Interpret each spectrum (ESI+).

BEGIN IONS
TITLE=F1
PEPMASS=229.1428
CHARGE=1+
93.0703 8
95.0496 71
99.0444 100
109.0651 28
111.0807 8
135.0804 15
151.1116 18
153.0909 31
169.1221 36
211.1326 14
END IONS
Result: Ion C12H21O4+, likely [M+H]+ of C12H20O4; structure open. Retention 1.9 min.
Peak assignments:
  93.0703: C7H9+
  95.0496: C6H7O+
  99.0444: C5H7O2+
  109.0651: C7H9O+
  111.0807: C7H11O+
  135.0804: C9H11O+ loss of C3H10O3
  151.1116: C10H15O+ loss of C2H6O3
  153.0909: C9H13O2+ loss of C3H8O2
  169.1221: C10H17O2+ loss of C2H4O2
  211.1326: C12H19O3+ loss of H2O

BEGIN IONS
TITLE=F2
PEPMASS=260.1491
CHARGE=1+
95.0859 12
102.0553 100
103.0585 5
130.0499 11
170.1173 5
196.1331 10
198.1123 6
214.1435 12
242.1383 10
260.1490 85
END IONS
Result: Ion formula C12H22NO5+; adduct and structure open. Retention 2.0 min.
Peak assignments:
  95.0859: C7H11+
  102.0553: C4H8NO2+
  130.0499: C5H8NO3+
  170.1173: C9H16NO2+ loss of C3H6O3
  196.1331: C11H18NO2+ loss of CH2O2 + H2O
  198.1123: C10H16NO3+ loss of C2H6O2
  214.1435: C11H20NO3+ loss of CH2O2
  242.1383: C12H20NO4+ loss of H2O
  260.1490: C12H22NO5+ precursor

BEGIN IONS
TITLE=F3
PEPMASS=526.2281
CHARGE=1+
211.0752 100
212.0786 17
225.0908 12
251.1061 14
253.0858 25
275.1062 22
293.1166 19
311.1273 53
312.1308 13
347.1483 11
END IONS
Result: Ion C25H36NO11+, likely [M+NH4]+ of C25H32O11; structure open. Likely class: Diarylheptanoids. Retention 2.0 min.
Peak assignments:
  211.0752: C14H11O2+
  225.0908: C15H13O2+
  251.1061: C17H15O2+
  253.0858: C16H13O3+
  275.1062: C19H15O2+
  347.1483: C19H23O6+

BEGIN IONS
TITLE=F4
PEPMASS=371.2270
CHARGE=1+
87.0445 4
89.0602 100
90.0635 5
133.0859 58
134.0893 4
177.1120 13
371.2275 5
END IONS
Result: Ion formula C16H35O9+; adduct and structure open. Likely class: Organooxygen compounds. Retention 2.0 min.
Peak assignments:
  87.0445: C4H7O2+
  89.0602: C4H9O2+
  133.0859: C6H13O3+
  177.1120: C8H17O4+
  371.2275: C16H35O9+ precursor

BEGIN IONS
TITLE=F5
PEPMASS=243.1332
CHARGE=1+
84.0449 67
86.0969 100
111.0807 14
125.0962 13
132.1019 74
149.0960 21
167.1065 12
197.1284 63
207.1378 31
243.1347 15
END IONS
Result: Ion C11H19N2O4+, likely [M+H]+ of C11H18N2O4; structure open. Retention 2.0 min.
Structure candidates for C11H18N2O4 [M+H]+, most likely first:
  13% Pyroglutamylleucine, CC(C)CC(NC(=O)C1CCC(=O)N1)C(=O)O
  3% CC(C)CC1NC(=O)C(CCC(=O)O)NC1=O
  84% something else
Peak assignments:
  84.0449: C4H6NO+
  86.0969: C5H12N+
  111.0807: C7H11O+
  125.0962: C8H13O+
  132.1019: C6H14NO2+
  149.0960: C10H13O+ loss of CH6N2O3
  167.1065: C10H15O2+ loss of CH4N2O2
  197.1284: C10H17N2O2+ loss of CH2O2
  243.1347: C11H19N2O4+ precursor

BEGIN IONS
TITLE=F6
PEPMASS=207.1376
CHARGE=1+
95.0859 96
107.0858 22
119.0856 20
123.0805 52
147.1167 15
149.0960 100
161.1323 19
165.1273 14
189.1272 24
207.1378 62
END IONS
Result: Ion formula C13H19O2+; adduct and structure open. Retention 2.0 min.
Peak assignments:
  95.0859: C7H11+
  107.0858: C8H11+
  119.0856: C9H11+ loss of C4H8O2
  123.0805: C8H11O+ loss of C5H8O
  147.1167: C11H15+ loss of C2H4O2
  149.0960: C10H13O+ loss of C3H6O
  161.1323: C12H17+ loss of CH2O2
  165.1273: C11H17O+ loss of C2H2O
  189.1272: C13H17O+ loss of H2O
  207.1378: C13H19O2+ precursor

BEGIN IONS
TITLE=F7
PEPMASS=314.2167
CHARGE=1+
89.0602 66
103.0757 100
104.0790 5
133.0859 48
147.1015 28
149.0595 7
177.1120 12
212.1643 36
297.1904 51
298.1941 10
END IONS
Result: Ion formula C13H32NO7+; adduct and structure open. Retention 2.0 min.
Peak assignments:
  89.0602: C4H9O2+
  103.0757: C5H11O2+
  133.0859: C6H13O3+
  147.1015: C7H15O3+
  149.0595: C9H9O2+
  212.1643: C12H22NO2+
  297.1904: C13H29O7+ loss of NH3

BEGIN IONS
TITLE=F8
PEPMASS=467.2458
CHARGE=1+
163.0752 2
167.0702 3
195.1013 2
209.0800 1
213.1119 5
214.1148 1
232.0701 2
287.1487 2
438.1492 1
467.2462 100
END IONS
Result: Ion C19H40NaO11+, likely [M+Na]+ of C19H40O11; structure open. This ion alone may not settle the call. Retention 2.0 min.
Peak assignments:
  163.0752: C10H11O2+
  167.0702: C9H11O3+
  195.1013: C11H15O3+
  213.1119: C11H17O4+
  467.2462: C19H40NaO11+ precursor

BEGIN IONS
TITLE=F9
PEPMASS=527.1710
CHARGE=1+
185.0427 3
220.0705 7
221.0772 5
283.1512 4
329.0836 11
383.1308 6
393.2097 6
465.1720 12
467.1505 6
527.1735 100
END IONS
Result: Ion C22H32NaO13+, likely [M+Na]+ of C22H32O13; structure open. Retention 2.0 min.
Structure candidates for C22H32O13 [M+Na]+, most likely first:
  10% COc1cc(CCO)cc(OC)c1OC1OC(COC(=O)CC(C)(O)CC(=O)O)C(O)C(O)C1O (in silico)
  4% COc1cc(CC(O)CO)ccc1OC1OC(COC(=O)CC(C)(O)CC(=O)O)C(O)C(O)C1O (in silico)
  86% something else
Peak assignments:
  185.0427: C6H10NaO5+
  220.0705: C10H13NaO4+•
  283.1512: C13H24NaO5+
  329.0836: C12H18NaO9+
  383.1308: C16H24NaO9+
  465.1720: C21H30NaO10+ loss of CH2O3
  527.1735: C22H32NaO13+ precursor

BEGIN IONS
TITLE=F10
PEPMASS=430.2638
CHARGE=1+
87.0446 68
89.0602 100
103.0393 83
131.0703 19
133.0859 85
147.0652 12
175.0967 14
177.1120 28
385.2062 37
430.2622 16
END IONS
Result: Ion C18H40NO10+, likely [M+NH4]+ of C18H36O10; structure open. Retention 2.1 min.
Structure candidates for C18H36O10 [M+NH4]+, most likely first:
  35% CCOC(=O)COCCOCCOCCOCCOCCOCCOCCO
  13% COC(=O)CCOCCOCCOCCOCCOCCOCCOCCO
  52% something else
Peak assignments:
  87.0446: C4H7O2+
  89.0602: C4H9O2+
  103.0393: C4H7O3+
  131.0703: C6H11O3+
  133.0859: C6H13O3+
  147.0652: C6H11O4+
  175.0967: C8H15O4+
  177.1120: C8H17O4+
  385.2062: C16H33O10+ loss of C2H7N
  430.2622: C18H40NO10+ precursor

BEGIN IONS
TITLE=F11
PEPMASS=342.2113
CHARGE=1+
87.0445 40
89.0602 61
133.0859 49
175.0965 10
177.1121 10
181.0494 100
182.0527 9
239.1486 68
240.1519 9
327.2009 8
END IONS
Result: Ion C14H32NO8+, likely [M+NH4]+ of C14H28O8; structure open. Retention 2.1 min.
Structure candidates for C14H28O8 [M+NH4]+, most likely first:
  15% formylmethyl hexaethylene glycol, O=CCOCCOCCOCCOCCOCCOCCO
  85% something else
Peak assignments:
  87.0445: C4H7O2+
  89.0602: C4H9O2+
  133.0859: C6H13O3+
  175.0965: C8H15O4+
  177.1121: C8H17O4+
  181.0494: C9H9O4+
  239.1486: C10H23O6+

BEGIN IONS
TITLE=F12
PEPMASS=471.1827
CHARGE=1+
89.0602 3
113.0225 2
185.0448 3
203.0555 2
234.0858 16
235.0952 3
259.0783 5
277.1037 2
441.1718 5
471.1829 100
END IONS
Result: Ion C20H32NaO11+, likely [M+Na]+ of C20H32O11; structure open. Retention 2.1 min.
Structure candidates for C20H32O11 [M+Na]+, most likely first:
  19% COc1cc(CCCO)cc(OC)c1OC(CO)COC1OC(CO)C(O)C(O)C1O (in silico)
  13% COc1cc(OC(CO)COC2OC(CO)C(O)C(O)C2O)c(OC)cc1CCCO
  68% something else
Peak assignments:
  89.0602: C4H9O2+
  185.0448: C8H9O5+
  203.0555: C8H11O6+
  234.0858: C11H15NaO4+•
  235.0952: C11H16NaO4+
  259.0783: C9H16NaO7+
  471.1829: C20H32NaO11+ precursor

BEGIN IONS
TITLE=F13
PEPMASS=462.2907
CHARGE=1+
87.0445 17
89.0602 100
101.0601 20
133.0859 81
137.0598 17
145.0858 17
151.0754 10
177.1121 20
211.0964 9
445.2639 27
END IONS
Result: Ion C19H44NO11+, likely [M+NH4]+ of C19H40O11; structure open. Retention 2.1 min.
Peak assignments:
  87.0445: C4H7O2+
  89.0602: C4H9O2+
  101.0601: C5H9O2+
  133.0859: C6H13O3+
  137.0598: C8H9O2+
  145.0858: C7H13O3+
  151.0754: C9H11O2+
  177.1121: C8H17O4+
  211.0964: C11H15O4+
  445.2639: C19H41O11+ loss of NH3

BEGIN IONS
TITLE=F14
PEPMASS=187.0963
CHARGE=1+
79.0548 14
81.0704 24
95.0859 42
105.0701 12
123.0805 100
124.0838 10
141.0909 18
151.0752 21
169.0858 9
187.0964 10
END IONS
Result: Ion formula C9H15O4+; adduct and structure open. Retention 2.1 min.
Peak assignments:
  79.0548: C6H7+
  81.0704: C6H9+
  95.0859: C7H11+ loss of C2H4O4
  105.0701: C8H9+ loss of CH6O4
  123.0805: C8H11O+ loss of CH2O2 + H2O
  141.0909: C8H13O2+ loss of CH2O2
  151.0752: C9H11O2+ loss of 2 H2O
  169.0858: C9H13O3+ loss of H2O
  187.0964: C9H15O4+ precursor

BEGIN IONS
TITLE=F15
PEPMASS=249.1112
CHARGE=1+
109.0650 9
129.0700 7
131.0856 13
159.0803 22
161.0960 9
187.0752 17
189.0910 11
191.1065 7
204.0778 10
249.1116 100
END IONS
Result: Ion formula C14H17O4+; adduct and structure open. Retention 2.1 min.
Peak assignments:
  109.0650: C7H9O+
  129.0700: C10H9+
  131.0856: C10H11+
  159.0803: C11H11O+ loss of C3H6O3
  161.0960: C11H13O+ loss of C3H4O3
  187.0752: C12H11O2+ loss of C2H6O2
  189.0910: C12H13O2+ loss of C2H4O2
  191.1065: C12H15O2+ loss of C2H2O2
  204.0778: C12H12O3+•
  249.1116: C14H17O4+ precursor

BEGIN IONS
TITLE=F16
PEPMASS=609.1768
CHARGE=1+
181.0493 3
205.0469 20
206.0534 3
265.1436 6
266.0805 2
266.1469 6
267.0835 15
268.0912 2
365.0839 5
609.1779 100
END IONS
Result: Ion C26H34NaO15+, likely [M+Na]+ of C26H34O15; structure open. Retention 2.1 min.
Structure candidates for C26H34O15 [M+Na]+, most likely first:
  31% COc1cc(C(=O)OCC2OC(OC(CO)C(O)c3cc(OC)c(O)c(OC)c3)C(O)C(O)C2O)cc(OC)c1O
  11% COc1cc(C(=O)OCC2OC(Oc3c(OC)cc(C(O)C(O)CO)cc3OC)C(O)C(O)C2O)cc(OC)c1O (in silico)
  58% something else
Peak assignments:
  181.0493: C9H9O4+
  205.0469: C9H10NaO4+
  265.1436: C15H21O4+
  267.0835: C11H16NaO6+
  365.0839: C15H18NaO9+
  609.1779: C26H34NaO15+ precursor

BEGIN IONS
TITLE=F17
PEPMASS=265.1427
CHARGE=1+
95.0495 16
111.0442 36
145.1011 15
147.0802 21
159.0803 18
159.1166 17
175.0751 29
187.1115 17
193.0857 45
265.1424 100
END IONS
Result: Ion formula C15H21O4+; adduct and structure open. Possibly formed in the source. Retention 2.1 min.
Peak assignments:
  95.0495: C6H7O+
  111.0442: C6H7O2+
  145.1011: C11H13+
  147.0802: C10H11O+
  159.0803: C11H11O+
  159.1166: C12H15+
  175.0751: C11H11O2+ loss of C4H10O2
  187.1115: C13H15O+ loss of C2H6O3
  193.0857: C11H13O3+ loss of C4H8O
  265.1424: C15H21O4+ precursor

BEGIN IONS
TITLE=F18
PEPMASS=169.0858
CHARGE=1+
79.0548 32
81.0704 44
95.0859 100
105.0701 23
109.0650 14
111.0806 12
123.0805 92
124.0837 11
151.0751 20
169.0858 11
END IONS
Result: Level 3: related to the [M+H]+ ion of Terrein, CCCC1CC(=O)C(=O)C1=O, with +CH2 (+14.0157 Da). So [M+H]+ of C9H12O3. Suggests one more CH2 (methylated form or homolog). Treat the relationship as a lead only. Retention 2.1 min.
Peak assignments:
  79.0548: C6H7+ loss of C3H6O3
  81.0704: C6H9+ loss of C3H4O3
  95.0859: C7H11+ loss of C2H2O3
  105.0701: C8H9+ loss of CH2O2 + H2O
  109.0650: C7H9O+ loss of C2H4O2
  111.0806: C7H11O+ loss of C2H2O2
  123.0805: C8H11O+ loss of CH2O2
  151.0751: C9H11O2+ loss of H2O
  169.0858: C9H13O3+ precursor

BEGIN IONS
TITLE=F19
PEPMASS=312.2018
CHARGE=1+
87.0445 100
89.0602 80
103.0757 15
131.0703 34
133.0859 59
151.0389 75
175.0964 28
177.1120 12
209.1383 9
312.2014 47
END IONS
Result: Ion C13H30NO7+, likely [M+NH4]+ of C13H26O7; structure open. Retention 2.1 min.
Structure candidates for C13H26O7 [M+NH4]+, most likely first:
  23% COCCOCCOCCOCCOCCC(=O)OC
  4% OCCOCCOCCOCCOCCOCC1CO1
  73% something else
Peak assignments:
  87.0445: C4H7O2+
  89.0602: C4H9O2+
  103.0757: C5H11O2+
  131.0703: C6H11O3+
  133.0859: C6H13O3+
  151.0389: C8H7O3+
  177.1120: C8H17O4+
  209.1383: C9H21O5+
  312.2014: C13H30NO7+ precursor

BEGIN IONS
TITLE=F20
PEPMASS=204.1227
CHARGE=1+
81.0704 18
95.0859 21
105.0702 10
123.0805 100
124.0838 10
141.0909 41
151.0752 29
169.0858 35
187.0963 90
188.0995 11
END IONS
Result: Ion formula C9H18NO4+; adduct and structure open. Retention 2.1 min.
Peak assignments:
  81.0704: C6H9+
  95.0859: C7H11+
  105.0702: C8H9+ loss of CH9NO4
  123.0805: C8H11O+ loss of CH7NO3
  141.0909: C8H13O2+ loss of CH5NO2
  151.0752: C9H11O2+ loss of 2 H2O + NH3
  169.0858: C9H13O3+ loss of H2O + NH3
  187.0963: C9H15O4+ loss of NH3

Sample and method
Source given for the study: environmental samples
Acquired on: Q Exactive
Sample metadata: material: surface swab; setting: roommates apartment; extract: 50% ethanol swab
Project: MS Human Habitat Group 4
